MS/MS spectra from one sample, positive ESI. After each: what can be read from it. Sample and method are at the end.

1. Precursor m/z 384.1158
136.0624[7] "C5H6N5+ protonated adenine"
148.0614[3]
162.0775[12] "C7H8N5+"
188.0571[10] "C8H6N5O+"
192.0522[7] "C7H6N5O2+"
206.0694[6]
234.0596[7]
252.0731[100] "C9H10N5O4+ from *n1cnc2c(NC(CC(=O)O)C(=O)O)ncnc21"
253.0742[8]
384.1161[94] "C14H18N5O8+ (precursor)"
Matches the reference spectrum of S-N6-succinyladenosine. Formula C14H17N5O8, ion [M+H]+, structure O=C(O)CC(Nc1ncnc2c1ncn2C1OC(CO)C(O)C1O)C(=O)O. Retention time: 3.0 min.

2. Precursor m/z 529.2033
144.0798[22]
188.0704[41] "C11H10NO2+"
202.0853[14]
229.0988[98] "C13H13N2O2+"
276.1229[19] "C15H18NO4+"
332.1155[23] "C20H16N2O3+•"
349.1405[50] "C17H21N2O6+"
511.1942[100] "C23H31N2O11+ (H2O lost)"
512.1933[31]
529.2015[81] "C23H33N2O12+ (precursor)"
C23H33N2O12+; most likely C23H32N2O12 as [M+H]+. No structure assigned. Retention time: 3.1 min.
Possible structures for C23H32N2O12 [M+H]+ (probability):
- 0.12 NC(Cc1c[nH]c2ccccc12)C(=O)OC1C(OC2(CO)OC(CO)C(O)C2O)OC(CO)C(O)C1O
- 0.88 something else

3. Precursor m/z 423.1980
142.0501[13] "C6H8NO3+"
198.1128[13] "C10H16NO3+"
208.0634[16] "C13H8N2O+•"
238.0716[13]
244.1185[45] "C11H18NO5+"
339.1592[23]
369.1613[12]
387.1769[29] "C17H27N2O8+ (2 H2O lost)"
405.1874[34] "C17H29N2O9+ (H2O lost)"
423.1991[100] "C17H31N2O10+ (precursor)"
The ion is C17H31N2O10+. Retention time: 3.2 min.

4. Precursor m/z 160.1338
86.0959[58] "C5H12N+ (C3H6O2 lost)"
97.0187[6]
98.0365[6]
99.0436[5]
100.0770[6]
114.0907[8] "C6H12NO+ (C2H6O lost)"
115.9771[6]
129.0440[6]
141.9579[6]
160.1334[100] "C8H18NO2+ (precursor)"
The ion is C8H18NO2+. Retention time: 3.5 min.

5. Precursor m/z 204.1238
84.0440[3]
86.0962[22] "C5H12N+"
101.0203[3]
132.1037[11]
158.1184[100] "C8H16NO2+ (CH2O2 lost)"
159.1211[11]
181.0211[2]
183.0195[2]
186.1120[14] "C9H16NO3+ (H2O lost)"
204.1240[55] "C9H18NO4+ (precursor)"
The ion is C9H18NO4+. Class: Carboxylic acids and derivatives. Retention time: 3.9 min.

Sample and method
Sample origin: Mus musculus
Mass spectrometer: maXis
Study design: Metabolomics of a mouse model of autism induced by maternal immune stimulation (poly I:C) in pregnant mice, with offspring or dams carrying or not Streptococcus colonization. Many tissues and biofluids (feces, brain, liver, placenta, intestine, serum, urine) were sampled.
Treatment: poly I:C, Streptococcus
Material: liver
Title: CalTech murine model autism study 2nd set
